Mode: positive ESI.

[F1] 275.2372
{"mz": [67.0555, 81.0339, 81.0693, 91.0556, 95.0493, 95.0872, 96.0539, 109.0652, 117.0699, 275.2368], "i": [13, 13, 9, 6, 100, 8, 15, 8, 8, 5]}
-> The ion is C19H31O+. RT 495 s.
Peak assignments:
  m/z 275.2368 C19H31O+ (precursor)
  m/z 117.0699 C9H9+ loss of C10H22O
  m/z 109.0652 C7H9O+ loss of C12H22
  m/z 95.0493 C6H7O+ loss of C13H24
  m/z 81.0693 C6H9+ loss of C13H22O
  m/z 81.0339 C5H5O+ loss of C14H26

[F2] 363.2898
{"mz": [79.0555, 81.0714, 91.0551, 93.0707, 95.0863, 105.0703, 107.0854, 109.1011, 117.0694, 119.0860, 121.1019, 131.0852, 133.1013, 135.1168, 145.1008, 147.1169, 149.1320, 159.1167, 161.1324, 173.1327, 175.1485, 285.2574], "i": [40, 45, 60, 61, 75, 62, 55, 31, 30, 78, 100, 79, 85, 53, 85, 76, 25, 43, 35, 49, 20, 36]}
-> Tentative composition C23H39O3+. RT 498 s.
Peak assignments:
  m/z 285.2574 C21H33+ loss of C2H6O3
  m/z 175.1485 C13H19+ loss of C10H20O3
  m/z 173.1327 C13H17+ loss of C10H22O3
  m/z 161.1324 C12H17+
  m/z 159.1167 C12H15+
  m/z 149.1320 C11H17+
  m/z 147.1169 C11H15+
  m/z 145.1008 C11H13+
  m/z 135.1168 C10H15+
  m/z 133.1013 C10H13+
  m/z 131.0852 C10H11+
  m/z 121.1019 C9H13+
  m/z 119.0860 C9H11+
  m/z 117.0694 C9H9+
  m/z 109.1011 C8H13+
  m/z 107.0854 C8H11+
  m/z 105.0703 C8H9+
  m/z 95.0863 C7H11+
  m/z 93.0707 C7H9+
  m/z 91.0551 C7H7+

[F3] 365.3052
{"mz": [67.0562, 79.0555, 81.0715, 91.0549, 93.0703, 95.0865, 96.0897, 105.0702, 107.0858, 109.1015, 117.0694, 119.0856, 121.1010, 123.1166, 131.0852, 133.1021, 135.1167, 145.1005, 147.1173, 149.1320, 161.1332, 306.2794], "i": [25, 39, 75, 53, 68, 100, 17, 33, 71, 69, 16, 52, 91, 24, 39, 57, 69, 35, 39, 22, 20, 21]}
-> The ion is C23H41O3+. RT 499 s.
Peak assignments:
  m/z 161.1332 C12H17+
  m/z 149.1320 C11H17+
  m/z 147.1173 C11H15+
  m/z 135.1167 C10H15+
  m/z 133.1021 C10H13+
  m/z 131.0852 C10H11+
  m/z 123.1166 C9H15+
  m/z 121.1010 C9H13+
  m/z 119.0856 C9H11+
  m/z 117.0694 C9H9+
  m/z 109.1015 C8H13+
  m/z 107.0858 C8H11+
  m/z 105.0702 C8H9+
  m/z 95.0865 C7H11+
  m/z 93.0703 C7H9+
  m/z 91.0549 C7H7+

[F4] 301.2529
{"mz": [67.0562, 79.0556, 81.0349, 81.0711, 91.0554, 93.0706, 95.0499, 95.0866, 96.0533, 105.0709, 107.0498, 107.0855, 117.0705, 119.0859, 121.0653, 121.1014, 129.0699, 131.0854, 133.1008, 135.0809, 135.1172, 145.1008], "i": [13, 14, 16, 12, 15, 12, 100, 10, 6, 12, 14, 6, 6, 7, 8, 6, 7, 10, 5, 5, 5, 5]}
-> The ion is C21H33O+. RT 500 s.
Chance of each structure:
  2-[(1E,8Z,11Z)-heptadeca-1,8,11-trienyl]furan, CCCCCC=CCC=CCCCCCC=Cc1ccco1 as [M+H]+ 44%
  1,4-Epoxy-16-hydroxyheneicos-1,3,12,14-tetraene, CCCCCC(O)C=CC=CCCCCCCCc1ccco1 as [M+H-H2O]+ 9%
  none of these 47%
Peak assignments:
  m/z 145.1008 C11H13+ loss of C10H20O
  m/z 135.1172 C10H15+ loss of C11H18O
  m/z 135.0809 C9H11O+ loss of C12H22
  m/z 133.1008 C10H13+ loss of C11H20O
  m/z 131.0854 C10H11+ loss of C11H22O
  m/z 129.0699 C10H9+ loss of C11H24O
  m/z 121.1014 C9H13+ loss of C12H20O
  m/z 121.0653 C8H9O+ loss of C13H24
  m/z 119.0859 C9H11+ loss of C12H22O
  m/z 117.0705 C9H9+ loss of C12H24O
  m/z 107.0855 C8H11+ loss of C13H22O
  m/z 107.0498 C7H7O+ loss of C14H26
  m/z 105.0709 C8H9+ loss of C13H24O
  m/z 95.0866 C7H11+
  m/z 95.0499 C6H7O+
  m/z 93.0706 C7H9+
  m/z 91.0554 C7H7+

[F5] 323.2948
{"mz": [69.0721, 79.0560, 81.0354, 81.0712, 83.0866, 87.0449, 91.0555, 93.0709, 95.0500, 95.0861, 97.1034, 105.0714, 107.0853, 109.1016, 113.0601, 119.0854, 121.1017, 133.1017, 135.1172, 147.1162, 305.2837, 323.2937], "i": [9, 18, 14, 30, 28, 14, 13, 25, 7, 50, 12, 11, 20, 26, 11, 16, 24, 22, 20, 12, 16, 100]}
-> The ion is C21H39O2+. RT 508 s.
Peak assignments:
  m/z 323.2937 C21H39O2+ (precursor)
  m/z 305.2837 C21H37O+ loss of H2O
  m/z 147.1162 C11H15+ loss of C10H24O2
  m/z 135.1172 C10H15+ loss of C11H24O2
  m/z 133.1017 C10H13+ loss of C11H26O2
  m/z 121.1017 C9H13+
  m/z 119.0854 C9H11+
  m/z 113.0601 C6H9O2+
  m/z 109.1016 C8H13+
  m/z 107.0853 C8H11+
  m/z 95.0861 C7H11+
  m/z 95.0500 C6H7O+
  m/z 93.0709 C7H9+
  m/z 87.0449 C4H7O2+
  m/z 83.0866 C6H11+

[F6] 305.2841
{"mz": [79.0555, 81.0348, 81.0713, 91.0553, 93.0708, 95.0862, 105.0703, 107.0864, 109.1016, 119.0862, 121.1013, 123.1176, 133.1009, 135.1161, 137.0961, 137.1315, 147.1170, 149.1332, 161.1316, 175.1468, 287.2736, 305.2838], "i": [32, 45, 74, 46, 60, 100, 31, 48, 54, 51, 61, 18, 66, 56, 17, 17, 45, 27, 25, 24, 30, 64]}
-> The ion is C21H37O+. RT 510 s.
Peak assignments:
  m/z 305.2838 C21H37O+ (precursor)
  m/z 287.2736 C21H35+ loss of H2O
  m/z 149.1332 C11H17+ loss of C10H20O
  m/z 147.1170 C11H15+ loss of C10H22O
  m/z 137.0961 C9H13O+ loss of C12H24
  m/z 133.1009 C10H13+ loss of C11H24O
  m/z 123.1176 C9H15+ loss of C12H22O
  m/z 121.1013 C9H13+ loss of C12H24O
  m/z 119.0862 C9H11+ loss of C12H26O
  m/z 109.1016 C8H13+ loss of C13H24O
  m/z 107.0864 C8H11+ loss of C13H26O
  m/z 105.0703 C8H9+
  m/z 95.0862 C7H11+
  m/z 93.0708 C7H9+
  m/z 91.0553 C7H7+

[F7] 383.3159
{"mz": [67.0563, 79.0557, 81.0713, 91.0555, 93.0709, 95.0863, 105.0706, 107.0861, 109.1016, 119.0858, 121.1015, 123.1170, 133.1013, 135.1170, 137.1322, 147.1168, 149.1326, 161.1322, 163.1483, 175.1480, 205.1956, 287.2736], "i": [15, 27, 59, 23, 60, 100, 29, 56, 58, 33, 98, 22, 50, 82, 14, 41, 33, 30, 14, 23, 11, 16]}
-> C23H43O4+; most likely C23H42O4 as [M+H]+. No structure assigned. RT 511 s.
Peak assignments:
  m/z 287.2736 C21H35+ loss of C2H8O4
  m/z 205.1956 C15H25+ loss of C8H18O4
  m/z 175.1480 C13H19+
  m/z 163.1483 C12H19+
  m/z 161.1322 C12H17+
  m/z 149.1326 C11H17+
  m/z 147.1168 C11H15+
  m/z 137.1322 C10H17+
  m/z 135.1170 C10H15+
  m/z 133.1013 C10H13+
  m/z 123.1170 C9H15+
  m/z 121.1015 C9H13+
  m/z 119.0858 C9H11+
  m/z 109.1016 C8H13+
  m/z 107.0861 C8H11+
  m/z 105.0706 C8H9+
  m/z 95.0863 C7H11+
  m/z 93.0709 C7H9+

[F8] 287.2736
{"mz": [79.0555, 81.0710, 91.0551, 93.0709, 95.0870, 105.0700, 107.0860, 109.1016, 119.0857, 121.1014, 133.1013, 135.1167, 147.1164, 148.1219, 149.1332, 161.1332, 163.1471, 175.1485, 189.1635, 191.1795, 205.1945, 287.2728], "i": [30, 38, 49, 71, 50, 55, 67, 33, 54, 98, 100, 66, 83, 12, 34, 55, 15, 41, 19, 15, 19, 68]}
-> The ion is C21H35+. RT 511 s.
Peak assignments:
  m/z 287.2728 C21H35+ (precursor)
  m/z 205.1945 C15H25+ loss of C6H10
  m/z 191.1795 C14H23+ loss of C7H12
  m/z 189.1635 C14H21+ loss of C7H14
  m/z 175.1485 C13H19+ loss of C8H16
  m/z 161.1332 C12H17+ loss of C9H18
  m/z 149.1332 C11H17+ loss of C10H18
  m/z 147.1164 C11H15+ loss of C10H20
  m/z 135.1167 C10H15+ loss of C11H20
  m/z 133.1013 C10H13+ loss of C11H22
  m/z 121.1014 C9H13+ loss of C12H22
  m/z 119.0857 C9H11+ loss of C12H24
  m/z 109.1016 C8H13+ loss of C13H22
  m/z 107.0860 C8H11+ loss of C13H24
  m/z 105.0700 C8H9+ loss of C13H26
  m/z 93.0709 C7H9+ loss of C14H26
  m/z 91.0551 C7H7+ loss of C14H28
  m/z 81.0710 C6H9+

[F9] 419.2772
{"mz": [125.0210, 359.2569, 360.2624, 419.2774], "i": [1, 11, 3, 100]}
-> The ion is C23H40NaO5+. RT 513 s.
Peak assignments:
  m/z 419.2774 C23H40NaO5+ (precursor)
  m/z 359.2569 C21H36NaO3+ loss of C2H4O2
  m/z 125.0210 C4H6NaO3+

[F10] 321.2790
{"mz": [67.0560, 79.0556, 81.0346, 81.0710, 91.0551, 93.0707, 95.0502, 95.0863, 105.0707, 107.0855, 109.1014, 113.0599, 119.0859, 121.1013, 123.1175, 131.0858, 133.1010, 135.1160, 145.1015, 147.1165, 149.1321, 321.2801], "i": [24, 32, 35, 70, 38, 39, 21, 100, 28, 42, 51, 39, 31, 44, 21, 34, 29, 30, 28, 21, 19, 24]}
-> The ion is C21H37O2+. RT 518 s.
Peak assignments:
  m/z 321.2801 C21H37O2+ (precursor)
  m/z 149.1321 C11H17+ loss of C10H20O2
  m/z 147.1165 C11H15+ loss of C10H22O2
  m/z 145.1015 C11H13+ loss of C10H24O2
  m/z 133.1010 C10H13+ loss of C11H24O2
  m/z 131.0858 C10H11+ loss of C11H26O2
  m/z 123.1175 C9H15+ loss of C12H22O2
  m/z 121.1013 C9H13+
  m/z 119.0859 C9H11+
  m/z 113.0599 C6H9O2+
  m/z 109.1014 C8H13+
  m/z 107.0855 C8H11+
  m/z 105.0707 C8H9+
  m/z 95.0863 C7H11+
  m/z 95.0502 C6H7O+
  m/z 93.0707 C7H9+
  m/z 91.0551 C7H7+
  m/z 81.0710 C6H9+
  m/z 81.0346 C5H5O+

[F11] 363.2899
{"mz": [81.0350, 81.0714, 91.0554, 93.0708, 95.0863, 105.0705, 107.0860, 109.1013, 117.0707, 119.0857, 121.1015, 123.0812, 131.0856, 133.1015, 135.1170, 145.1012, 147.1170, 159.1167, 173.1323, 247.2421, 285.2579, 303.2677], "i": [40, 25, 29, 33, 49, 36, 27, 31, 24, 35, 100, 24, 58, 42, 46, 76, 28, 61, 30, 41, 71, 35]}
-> Tentative composition C23H39O3+. RT 518 s.
Peak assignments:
  m/z 303.2677 C21H35O+ loss of C2H4O2
  m/z 285.2579 C21H33+ loss of C2H6O3
  m/z 247.2421 C18H31+ loss of C5H8O3
  m/z 173.1323 C13H17+ loss of C10H22O3
  m/z 159.1167 C12H15+
  m/z 147.1170 C11H15+
  m/z 145.1012 C11H13+
  m/z 135.1170 C10H15+
  m/z 133.1015 C10H13+
  m/z 131.0856 C10H11+
  m/z 123.0812 C8H11O+
  m/z 121.1015 C9H13+
  m/z 119.0857 C9H11+
  m/z 117.0707 C9H9+
  m/z 109.1013 C8H13+
  m/z 107.0860 C8H11+
  m/z 105.0705 C8H9+
  m/z 95.0863 C7H11+
  m/z 93.0708 C7H9+

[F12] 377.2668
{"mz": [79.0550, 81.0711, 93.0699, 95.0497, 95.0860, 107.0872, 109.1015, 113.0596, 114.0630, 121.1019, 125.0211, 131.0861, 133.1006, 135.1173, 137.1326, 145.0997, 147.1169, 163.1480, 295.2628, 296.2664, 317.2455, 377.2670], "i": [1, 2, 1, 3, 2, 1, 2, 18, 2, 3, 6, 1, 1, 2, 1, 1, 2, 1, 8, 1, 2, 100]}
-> C21H38NaO4+; most likely C21H38O4 as [M+Na]+. No structure assigned. RT 521 s.
Chance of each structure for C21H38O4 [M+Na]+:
  Persenone B, CCCCCCCCCCCCCC=CC(=O)CC(O)COC(C)=O 36%
  15-(2-methyl-1,3-dioxolan-2-yl)pentadec-9-en-5-yl acetate, CCCCC(CCCC=CCCCCCC1(C)OCCO1)OC(C)=O 7%
  none of these 57%
Peak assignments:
  m/z 377.2670 C21H38NaO4+ (precursor)
  m/z 317.2455 C19H34NaO2+ loss of C2H4O2
  m/z 295.2628 C19H35O2+ loss of C2H3NaO2
  m/z 163.1480 C12H19+
  m/z 147.1169 C11H15+
  m/z 137.1326 C10H17+
  m/z 135.1173 C10H15+
  m/z 133.1006 C10H13+
  m/z 131.0861 C10H11+
  m/z 125.0211 C4H6NaO3+
  m/z 121.1019 C9H13+
  m/z 113.0596 C6H9O2+
  m/z 109.1015 C8H13+
  m/z 95.0860 C7H11+
  m/z 95.0497 C6H7O+
  m/z 93.0699 C7H9+
  m/z 79.0550 C6H7+

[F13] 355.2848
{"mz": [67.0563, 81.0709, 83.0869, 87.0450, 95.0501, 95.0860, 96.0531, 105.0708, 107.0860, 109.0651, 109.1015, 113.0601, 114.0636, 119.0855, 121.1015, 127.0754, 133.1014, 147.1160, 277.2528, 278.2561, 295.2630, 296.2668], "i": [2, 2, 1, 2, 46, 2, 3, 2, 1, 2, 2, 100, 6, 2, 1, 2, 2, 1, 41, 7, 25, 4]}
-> C21H39O4+; most likely C21H38O4 as [M+H]+. No structure assigned. RT 522 s.
Chance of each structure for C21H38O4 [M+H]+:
  Persenone B, CCCCCCCCCCCCCC=CC(=O)CC(O)COC(C)=O 38%
  [(2R,3R,4R)-2-methyl-5-oxo-4-tetradecyloxolan-3-yl] acetate, CCCCCCCCCCCCCCC1C(=O)OC(C)C1OC(C)=O 4%
  7-(2-hydroxytetradecyl)-2,6-dioxabicyclo[3.3.1]nonan-3-one, CCCCCCCCCCCCC(O)CC1CC2CC(CC(=O)O2)O1 3%
  none of these 55%
Peak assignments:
  m/z 295.2630 C19H35O2+ loss of C2H4O2
  m/z 277.2528 C19H33O+ loss of C2H6O3
  m/z 113.0601 C6H9O2+
  m/z 95.0501 C6H7O+

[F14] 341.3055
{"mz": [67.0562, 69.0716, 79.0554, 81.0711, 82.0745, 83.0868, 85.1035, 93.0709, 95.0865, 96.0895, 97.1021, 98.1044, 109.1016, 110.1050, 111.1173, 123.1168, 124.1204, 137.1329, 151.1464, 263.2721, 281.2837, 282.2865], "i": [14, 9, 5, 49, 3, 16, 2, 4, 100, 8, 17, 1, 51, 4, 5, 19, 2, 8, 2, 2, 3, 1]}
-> The ion is C21H41O3+. RT 531 s.
Peak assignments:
  m/z 137.1329 C10H17+
  m/z 123.1168 C9H15+
  m/z 111.1173 C8H15+
  m/z 109.1016 C8H13+
  m/z 97.1021 C7H13+
  m/z 95.0865 C7H11+

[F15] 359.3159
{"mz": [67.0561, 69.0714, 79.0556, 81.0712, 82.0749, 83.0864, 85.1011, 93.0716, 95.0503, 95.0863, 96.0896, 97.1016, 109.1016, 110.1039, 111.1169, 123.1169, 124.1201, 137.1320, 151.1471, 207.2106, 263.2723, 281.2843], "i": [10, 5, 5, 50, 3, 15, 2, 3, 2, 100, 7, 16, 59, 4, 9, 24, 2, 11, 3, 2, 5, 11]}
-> C21H43O4+; most likely C21H42O4 as [M+H]+. No structure assigned. RT 531 s.
Chance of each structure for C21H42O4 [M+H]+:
  CCCCCCCCCCCCCCCC(O)CC(O)COC(C)=O (in silico) 19%
  methyl 3,8-dihydroxyicosanoate, CCCCCCCCCCCCC(O)CCCCC(O)CC(=O)OC 3%
  none of these 78%
Peak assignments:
  m/z 281.2843 C19H37O+ loss of C2H6O3
  m/z 137.1320 C10H17+
  m/z 123.1169 C9H15+
  m/z 111.1169 C8H15+
  m/z 109.1016 C8H13+
  m/z 97.1016 C7H13+
  m/z 95.0863 C7H11+
  m/z 83.0864 C6H11+

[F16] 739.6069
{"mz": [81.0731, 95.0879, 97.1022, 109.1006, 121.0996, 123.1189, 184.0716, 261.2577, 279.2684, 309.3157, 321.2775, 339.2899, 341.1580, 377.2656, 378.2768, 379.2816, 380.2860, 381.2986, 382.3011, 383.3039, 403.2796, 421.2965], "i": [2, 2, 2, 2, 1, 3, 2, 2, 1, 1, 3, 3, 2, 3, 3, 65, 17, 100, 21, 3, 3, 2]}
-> The ion is C42H84NaO8+. RT 533 s.
Peak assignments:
  m/z 381.2986 C21H42NaO4+
  m/z 379.2816 C21H40NaO4+

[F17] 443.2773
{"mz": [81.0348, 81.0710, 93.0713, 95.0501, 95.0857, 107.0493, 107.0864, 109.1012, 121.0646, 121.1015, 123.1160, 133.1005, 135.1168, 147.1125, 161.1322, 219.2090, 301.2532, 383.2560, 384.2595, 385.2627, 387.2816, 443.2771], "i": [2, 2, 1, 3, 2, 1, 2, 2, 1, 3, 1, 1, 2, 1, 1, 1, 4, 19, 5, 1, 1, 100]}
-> C25H40NaO5+; most likely C25H40O5 as [M+Na]+. No structure assigned. RT 538 s.
Peak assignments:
  m/z 443.2771 C25H40NaO5+ (precursor)
  m/z 383.2560 C23H36NaO3+ loss of C2H4O2
  m/z 301.2532 C21H33O+ loss of C4H7NaO4
  m/z 135.1168 C10H15+
  m/z 133.1005 C10H13+
  m/z 121.1015 C9H13+
  m/z 109.1012 C8H13+
  m/z 107.0864 C8H11+
  m/z 107.0493 C7H7O+
  m/z 95.0857 C7H11+
  m/z 95.0501 C6H7O+
  m/z 81.0710 C6H9+

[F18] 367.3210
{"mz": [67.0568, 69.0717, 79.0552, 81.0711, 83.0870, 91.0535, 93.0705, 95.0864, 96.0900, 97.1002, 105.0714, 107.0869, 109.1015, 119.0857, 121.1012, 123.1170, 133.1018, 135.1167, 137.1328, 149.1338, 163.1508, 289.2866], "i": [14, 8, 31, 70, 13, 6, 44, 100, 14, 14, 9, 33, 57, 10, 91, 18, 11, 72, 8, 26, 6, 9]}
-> The ion is C23H43O3+. RT 539 s.
Peak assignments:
  m/z 149.1338 C11H17+
  m/z 137.1328 C10H17+
  m/z 135.1167 C10H15+
  m/z 133.1018 C10H13+
  m/z 123.1170 C9H15+
  m/z 121.1012 C9H13+
  m/z 119.0857 C9H11+
  m/z 109.1015 C8H13+
  m/z 95.0864 C7H11+
  m/z 93.0705 C7H9+
  m/z 91.0535 C7H7+
  m/z 79.0552 C6H7+

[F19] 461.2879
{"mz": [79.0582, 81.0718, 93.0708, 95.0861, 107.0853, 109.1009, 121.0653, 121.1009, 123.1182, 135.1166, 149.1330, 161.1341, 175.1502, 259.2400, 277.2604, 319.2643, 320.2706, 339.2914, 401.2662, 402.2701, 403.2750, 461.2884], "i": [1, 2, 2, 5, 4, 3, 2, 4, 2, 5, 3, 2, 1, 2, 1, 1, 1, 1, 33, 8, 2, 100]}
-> C25H42NaO6+; most likely C25H42O6 as [M+Na]+. No structure assigned. RT 547 s.
Peak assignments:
  m/z 461.2884 C25H42NaO6+ (precursor)
  m/z 401.2662 C23H38NaO4+ loss of C2H4O2
  m/z 149.1330 C11H17+
  m/z 135.1166 C10H15+
  m/z 121.1009 C9H13+
  m/z 121.0653 C8H9O+
  m/z 109.1009 C8H13+
  m/z 107.0853 C8H11+
  m/z 95.0861 C7H11+
  m/z 93.0708 C7H9+

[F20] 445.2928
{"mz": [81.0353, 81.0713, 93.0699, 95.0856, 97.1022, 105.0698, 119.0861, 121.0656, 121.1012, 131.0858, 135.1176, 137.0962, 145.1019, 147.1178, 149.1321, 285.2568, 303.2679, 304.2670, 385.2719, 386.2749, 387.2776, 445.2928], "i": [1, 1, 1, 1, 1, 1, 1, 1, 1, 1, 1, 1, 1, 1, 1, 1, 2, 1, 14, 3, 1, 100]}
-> C25H42NaO5+; most likely C25H42O5 as [M+Na]+. No structure assigned. RT 550 s.
Peak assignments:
  m/z 445.2928 C25H42NaO5+ (precursor)
  m/z 385.2719 C23H38NaO3+ loss of C2H4O2
  m/z 303.2679 C21H35O+ loss of C4H7NaO4
  m/z 149.1321 C11H17+
  m/z 147.1178 C11H15+
  m/z 145.1019 C11H13+
  m/z 137.0962 C9H13O+
  m/z 135.1176 C10H15+
  m/z 131.0858 C10H11+
  m/z 121.1012 C9H13+
  m/z 121.0656 C8H9O+
  m/z 119.0861 C9H11+
  m/z 105.0698 C8H9+
  m/z 97.1022 C7H13+
  m/z 95.0856 C7H11+
  m/z 93.0699 C7H9+

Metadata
Source given for the study: food metagenome
Instrument: maXis
This injection: method: C18 reverse phase, positive ESI, maXis Impact HD; material: food; extract: ethanol-water
Project: GFOP - Food - Plate1-26;28
